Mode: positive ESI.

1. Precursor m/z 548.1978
Dominant, over 50%: 153.091 [C9H13O2+] / 171.102 [C9H15O3+]. Major, 15 to 50%: 199.096 [C10H15O4+]. Minor, 4 to 15%: 181.087 [C10H13O3+] / 127.039 / 343.141 [C16H23O8+] / 163.075 [C10H11O2+] / 217.107 [C10H17O5+] / 297.134 [C15H21O6+] / 111.081 [C7H11O+].
Result: Tentative composition C23H34NO14+. Observed at 4.6 min.

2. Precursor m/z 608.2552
Dominant, over 50%: 153.018 [C7H5O4+]. Major, 15 to 50%: 315.071 [C13H15O9+] / 73.029 [C3H5O2+]. Minor, 4 to 15%: 297.061 [C13H13O8+] / 171.029 [C7H7O5+] / 127.039 / 115.039 [C5H7O3+]. Trace, up to 4%: 237.040 / 145.049 / 97.029.
Result: Likely formula C26H38O15 ([M+NH4]+, ion C26H42NO15+). Observed at 5.3 min.

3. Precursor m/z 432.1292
Dominant, over 50%: 147.044 [C9H7O2+]. Major, 15 to 50%: 268.081 [C12H14NO6+] / 124.039 [C6H6NO2+]. Minor, 4 to 15%: 250.071 [C12H12NO5+] / 121.065 [C8H9O+] / 106.029 [C6H4NO+] / 432.129 [C21H22NO9+ (precursor)] / 414.120 [C21H20NO8+ (H2O lost)] / 127.039. Trace, up to 4%: 109.029.
Result: Likely formula C21H21NO9 ([M+H]+, ion C21H22NO9+). Observed at 4.6 min.
Structure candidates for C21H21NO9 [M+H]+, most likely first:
O=C(C=Cc1ccc(O)cc1)OC1OC(COC(=O)c2cccnc2)C(O)C(O)C1O (in silico) (15%)
O=C(C=Cc1ccc(O)cc1)OCC1OC(OC(=O)c2cccnc2)C(O)C(O)C1O (in silico) (4%)
not listed (81%)

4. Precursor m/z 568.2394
Dominant, over 50%: 121.065 [C8H9O+]. Major, 15 to 50%: 85.029 [C4H5O2+] / 129.055 [C6H9O3+] / 71.050 [C4H7O+]. Minor, 4 to 15%: 147.065 [C6H11O4+] / 163.075 [C10H11O2+] / 336.730 / 111.044 [C6H7O2+] / 145.049 [C6H9O4+] / 336.769.
Result: Likely formula C27H34O12 ([M+NH4]+, ion C27H38NO12+). Observed at 5.5 min.

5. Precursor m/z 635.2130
Dominant, over 50%: 193.086 [C11H13O3+] / 345.133 [C19H21O6+]. Major, 15 to 50%: 123.044 [C7H7O2+] / 139.039 [C7H7O3+] / 165.055 [C9H9O3+] / 291.086 [C15H15O6+] / 303.086 [C16H15O6+]. Minor, 4 to 15%: 147.044 [C9H7O2+] / 223.096 [C12H15O4+] / 151.039 [C8H7O3+].
Result: Likely formula C34H34O12 ([M+H]+, ion C34H35O12+). Likely class: Flavonoids. Observed at 5.5 min.

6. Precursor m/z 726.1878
Dominant, over 50%: 277.034 [C13H9O7+]. Major, 15 to 50%: 221.008 / 539.139 [C24H27O14+] / 465.067 [C20H17O13+] / 303.013 / 321.024 [C14H9O9+] / 277.070 [C14H13O6+]. Minor, 4 to 15%: 199.060 [C9H11O5+] / 447.056 [C20H15O12+] / 109.029 [C6H5O2+].
Result: Likely formula C31H32O19 ([M+NH4]+, ion C31H36NO19+). Observed at 5.0 min.

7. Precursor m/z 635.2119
Dominant, over 50%: 193.086 [C11H13O3+] / 345.133 [C19H21O6+]. Major, 15 to 50%: 303.086 [C16H15O6+] / 123.044 [C7H7O2+] / 165.055 [C9H9O3+] / 139.039 [C7H7O3+]. Minor, 4 to 15%: 147.044 [C9H7O2+] / 223.097 [C12H15O4+] / 291.085 [C15H15O6+] / 151.039 [C8H7O3+].
Result: Likely formula C34H34O12 ([M+H]+, ion C34H35O12+). Likely class: Flavonoids. Observed at 6.0 min.

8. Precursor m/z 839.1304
Dominant, over 50%: 277.034 [C13H9O7+] / 303.013. Major, 15 to 50%: 393.081 [C18H17O10+] / 839.129 [C38H31O22+ (precursor)] / 319.008. Minor, 4 to 15%: 519.114 [C24H23O13+] / 235.023 [C11H7O6+] / 275.018 [C13H7O7+] / 375.070 [C18H15O9+] / 291.014 [C13H7O8+].
Result: Composition C38H31O22+; not identified further. Observed at 5.2 min.

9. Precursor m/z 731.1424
Dominant, over 50%: 561.121 [C24H26NaO14+]. Major, 15 to 50%: 487.048 [C20H16NaO13+]. Minor, 4 to 15%: 539.141 / 465.068 [C20H17O13+] / 109.029 [C6H5O2+] / 731.140 [C31H32NaO19+ (precursor)]. Trace, up to 4%: 321.024 / 221.009 / 81.034 / 417.082.
Result: Likely formula C31H32O19 ([M+Na]+, ion C31H32NaO19+). Another ion of the same compound would help confirm this. Observed at 5.0 min.

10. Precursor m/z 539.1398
Dominant, over 50%: 277.034 [C13H9O7+] / 221.008 / 539.140 [C24H27O14+ (precursor)]. Major, 15 to 50%: 109.029 [C6H5O2+] / 303.013 / 465.067 [C20H17O13+ (C4H10O lost)] / 321.024 [C14H9O9+] / 277.070 [C14H13O6+] / 275.019 [C13H7O7+] / 81.034 [C5H5O+].
Result: Level 4: C24H27O14+. Possibly an in-source product of scan 6. Observed at 5.0 min.

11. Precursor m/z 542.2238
Dominant, over 50%: 153.091 [C9H13O2+]. Major, 15 to 50%: 171.102 [C9H15O3+]. Minor, 4 to 15%: 343.137 [C16H23O8+] / 199.096 [C10H15O4+] / 127.039 / 297.133 [C15H21O6+] / 181.086 [C10H13O3+] / 147.044 [C9H7O2+] / 125.096 [C8H13O+] / 325.129 [C16H21O7+].
Result: Likely formula C25H32O12 ([M+NH4]+, ion C25H36NO12+). Observed at 5.1 min.

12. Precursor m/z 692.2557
Dominant, over 50%: 153.018 [C7H5O4+]. Major, 15 to 50%: 331.154 [C19H23O5+] / 315.071 [C13H15O9+] / 297.060 [C13H13O8+] / 171.029 [C7H7O5+] / 287.127 [C17H19O4+]. Minor, 4 to 15%: 177.091 [C11H13O2+] / 313.143 [C19H21O4+] / 285.060 [C12H13O8+] / 151.075 [C9H11O2+].
Result: Likely formula C33H38O15 ([M+NH4]+, ion C33H42NO15+). Observed at 4.7 min.

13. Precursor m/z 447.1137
Dominant, over 50%: 153.018 [C7H5O4+]. Major, 15 to 50%: 73.029 [C3H5O2+]. Minor, 4 to 15%: 315.071 [C13H15O9+] / 171.029 [C7H7O5+] / 127.039 / 115.039 [C5H7O3+] / 297.060 [C13H13O8+]. Trace, up to 4%: 237.040 / 61.029 / 69.034.
Result: Composition C18H23O13+; not identified further. Observed at 5.3 min.

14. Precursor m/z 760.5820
Dominant, over 50%: 184.073 [C5H15NO4P+]. Minor, 4 to 15%: 760.585 [C42H83NO8P+ (precursor)] / 571.472 / 185.077 / 186.078. Trace, up to 4%: 673.537 / 299.061 / 125.000 / 361.026 / 301.059.
Result: Fragments are those of a phosphatidylcholine. Mass fits PC 34:1, C42H82NO8P, as [M+H]+. Observed at 8.1 min.

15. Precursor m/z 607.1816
Dominant, over 50%: 317.102 [C17H17O6+] / 165.055 [C9H9O3+]. Major, 15 to 50%: 123.045 [C7H7O2+]. Minor, 4 to 15%: 336.695 / 336.737 / 139.039 [C7H7O3+] / 291.086 [C15H15O6+] / 498.956 / 147.044 [C9H7O2+] / 207.065 [C11H11O4+].
Result: Likely formula C32H30O12 ([M+H]+, ion C32H31O12+). Observed at 5.4 min.
Structure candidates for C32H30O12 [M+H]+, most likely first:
CC(c1c(O)cc(O)c2c1OC(c1ccc(O)c(O)c1)C(O)C2)c1c(O)cc(O)c2c1OC(c1ccc(O)c(O)c1)C(O)C2 (32%)
CC(c1c(O)cc2c(c1O)CC(O)C(c1ccc(O)c(O)c1)O2)c1c(O)cc(O)c2c1OC(c1ccc(O)c(O)c1)C(O)C2 (15%)
CCc1c(O)cc(O)c2c1OC(c1ccc(O)c(O)c1)C(O)C2c1c(O)cc(O)c2c1OC(c1ccc(O)c(O)c1)C(O)C2 (13%)
Cc1c(O)c(Cc2c(O)cc(O)c3c2OC(c2ccc(O)c(O)c2)C(O)C3)c(O)c2c1OC(c1ccc(O)c(O)c1)C(O)C2 (4%)
not listed (36%)

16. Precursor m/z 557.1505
Dominant, over 50%: 293.029 [C13H9O8+] / 339.035 [C14H11O10+] / 275.019 [C13H7O7+]. Major, 15 to 50%: 247.023 [C12H7O6+] / 321.024 [C14H9O9+] / 395.098 [C18H19O10+] / 249.039 [C12H9O6+] / 81.034 [C5H5O+]. Minor, 4 to 15%: 109.029 [C6H5O2+] / 203.034 [C11H7O4+].
Result: Tentative composition C24H29O15+. Observed at 4.6 min.

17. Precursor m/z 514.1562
Dominant, over 50%: 181.050 [C9H9O4+]. Major, 15 to 50%: 155.034 [C7H7O4+] / 137.023 [C7H5O3+] / 153.055 [C8H9O3+]. Minor, 4 to 15%: 212.961 / 423.081. Trace, up to 4%: 158.012 / 52.068 / 64.980.
Result: Likely formula C22H24O13 ([M+NH4]+, ion C22H28NO13+). Observed at 4.8 min.

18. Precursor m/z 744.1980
Dominant, over 50%: 339.035 [C14H11O10+] / 293.029 [C13H9O8+] / 395.097 [C18H19O10+]. Major, 15 to 50%: 321.024 [C14H9O9+] / 275.019 [C13H7O7+] / 247.023 [C12H7O6+] / 557.149 [C24H29O15+]. Minor, 4 to 15%: 109.029 [C6H5O2+] / 127.039 / 81.034 [C5H5O+].
Result: Tentative composition C31H38NO20+. Observed at 4.6 min.

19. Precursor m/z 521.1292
Dominant, over 50%: 221.008. Major, 15 to 50%: 199.060 [C9H11O5+] / 277.070 [C14H13O6+] / 521.129 [C24H25O13+ (precursor)]. Minor, 4 to 15%: 275.018 [C13H7O7+] / 247.023 [C12H7O6+] / 321.023 [C14H9O9+] / 127.039 / 277.034 [C13H9O7+] / 303.014.
Result: Tentative composition C24H25O13+. Observed at 5.0 min.

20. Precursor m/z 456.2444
Dominant, over 50%: 73.029 [C3H5O2+] / 133.050 [C5H9O4+] / 85.029 [C4H5O2+] / 145.050 [C6H9O4+] / 97.029 [C5H5O2+] / 115.039 [C5H7O3+] / 127.039. Major, 15 to 50%: 163.060 [C6H11O5+] / 241.071 [C11H13O6+] / 69.034 [C4H5O+].
Result: Likely formula C19H34O11 ([M+NH4]+, ion C19H38NO11+). Likely class: Fatty Acyls. Observed at 5.3 min.
Structure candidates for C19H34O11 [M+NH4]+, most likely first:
CCCCCCCC(=O)OC1OC(COC2OCC(O)C(O)C2O)C(O)C(O)C1O (in silico) (21%)
not listed (79%)

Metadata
Organism: Cunonia capensis
Acquired on: Orbitrap Fusion
This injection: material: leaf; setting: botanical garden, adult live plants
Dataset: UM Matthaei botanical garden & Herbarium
